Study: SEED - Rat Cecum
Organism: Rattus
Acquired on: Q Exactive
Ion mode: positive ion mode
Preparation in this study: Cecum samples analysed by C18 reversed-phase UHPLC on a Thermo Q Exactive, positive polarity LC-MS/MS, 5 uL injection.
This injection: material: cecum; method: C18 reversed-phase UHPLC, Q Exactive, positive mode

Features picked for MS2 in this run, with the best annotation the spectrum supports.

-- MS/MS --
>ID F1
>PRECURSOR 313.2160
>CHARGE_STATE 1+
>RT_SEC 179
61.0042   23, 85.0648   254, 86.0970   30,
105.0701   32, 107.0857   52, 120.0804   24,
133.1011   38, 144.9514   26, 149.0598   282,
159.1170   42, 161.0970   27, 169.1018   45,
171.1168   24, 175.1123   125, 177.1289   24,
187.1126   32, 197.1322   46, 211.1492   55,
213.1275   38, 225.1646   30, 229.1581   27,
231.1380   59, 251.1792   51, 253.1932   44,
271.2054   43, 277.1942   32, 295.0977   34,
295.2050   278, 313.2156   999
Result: The ion is best explained as C21H29O2+.
Peak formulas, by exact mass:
313.2156 C21H29O2+ (precursor)
295.2050 C21H27O+ (H2O lost)
277.1942 C21H25+ (2 H2O lost)
271.2054 C19H27O+ (C2H2O lost)
251.1792 C19H23+ (C2H6O2 lost)
231.1380 C15H19O2+ (C6H10 lost)
229.1581 C16H21O+ (C5H8O lost)
225.1646 C17H21+ (C4H8O2 lost)
213.1275 C15H17O+
197.1322 C15H17+
187.1126 C13H15O+
175.1123 C12H15O+
171.1168 C13H15+
169.1018 C13H13+
159.1170 C12H15+
149.0598 C9H9O2+
133.1011 C10H13+
107.0857 C8H11+
105.0701 C8H9+
85.0648 C5H9O+

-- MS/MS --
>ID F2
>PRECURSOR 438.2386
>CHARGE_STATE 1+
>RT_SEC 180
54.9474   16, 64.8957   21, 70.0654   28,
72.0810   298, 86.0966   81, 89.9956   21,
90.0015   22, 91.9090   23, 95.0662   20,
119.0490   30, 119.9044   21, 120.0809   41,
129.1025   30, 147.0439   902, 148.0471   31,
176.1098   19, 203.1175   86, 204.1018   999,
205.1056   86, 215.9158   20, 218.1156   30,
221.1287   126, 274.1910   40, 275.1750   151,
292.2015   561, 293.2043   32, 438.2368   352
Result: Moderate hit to Dicoumaroyl Spermidine, O=C(C=Cc1ccc(O)cc1)NCCCCNCCCNC(=O)C=Cc1ccc(O)cc1; C25H31N3O4 as [M+H]+. The formula is firmer than the structure. Compound class: Benzene and substituted derivatives.
Peak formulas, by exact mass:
438.2368 C25H32N3O4+ (precursor)
292.2015 C16H26N3O2+
275.1750 C16H23N2O2+
274.1910 C16H24N3O+
221.1287 C12H17N2O2+
204.1018 C12H14NO2+
203.1175 C12H15N2O+
147.0439 C9H7O2+
119.0490 C8H7O+
72.0810 C4H10N+

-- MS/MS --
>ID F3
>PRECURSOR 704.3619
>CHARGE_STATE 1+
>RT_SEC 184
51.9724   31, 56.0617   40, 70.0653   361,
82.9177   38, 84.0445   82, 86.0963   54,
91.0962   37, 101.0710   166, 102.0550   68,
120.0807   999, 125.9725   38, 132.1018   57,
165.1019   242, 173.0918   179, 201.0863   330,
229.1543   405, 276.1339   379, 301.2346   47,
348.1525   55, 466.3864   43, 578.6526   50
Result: Ion C33H50N7O10+, likely [M+H]+ of C33H49N7O10; structure open. Class: Polypeptides. Confidence 0.96.
Peak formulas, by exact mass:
301.2346 C13H29N6O2+
276.1339 C14H18N3O3+
229.1543 C11H21N2O3+
201.0863 C8H13N2O4+
173.0918 C7H13N2O3+
165.1019 C9H13N2O+
132.1018 C6H14NO2+
120.0807 C8H10N+
102.0550 C4H8NO2+
101.0710 C4H9N2O+
86.0963 C5H12N+
84.0445 C4H6NO+
70.0653 C4H8N+

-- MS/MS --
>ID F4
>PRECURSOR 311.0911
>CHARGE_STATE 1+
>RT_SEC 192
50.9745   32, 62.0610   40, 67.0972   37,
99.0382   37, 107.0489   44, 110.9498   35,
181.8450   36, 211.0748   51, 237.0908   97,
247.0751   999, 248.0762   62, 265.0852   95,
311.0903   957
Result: Ion C18H15O5+, likely [M+H]+ of C18H14O5; structure open. Confidence 0.94.
Peak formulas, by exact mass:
311.0903 C18H15O5+ (precursor)
265.0852 C17H13O3+ (CH2O2 lost)
247.0751 C17H11O2+ (CH2O2 + H2O lost)
237.0908 C16H13O2+ (C2H2O3 lost)
211.0748 C14H11O2+
107.0489 C7H7O+

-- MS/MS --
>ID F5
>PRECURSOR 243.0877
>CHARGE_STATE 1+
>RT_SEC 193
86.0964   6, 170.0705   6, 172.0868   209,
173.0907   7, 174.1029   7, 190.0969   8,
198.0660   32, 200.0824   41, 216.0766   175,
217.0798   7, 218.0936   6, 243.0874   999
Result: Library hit: lumichrome; C12H10N4O2; [M+H]+; Cc1cc2nc3nc(O)nc(O)c3nc2cc1C. Class: Pteridines and derivatives.
Peak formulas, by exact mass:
243.0874 C12H11N4O2+ (precursor)
216.0766 C11H10N3O2+ (HCN lost)
200.0824 C11H10N3O+ (HNCO lost)
198.0660 C11H8N3O+ (CH3NO lost)
172.0868 C10H10N3+ (C2HNO2 lost)
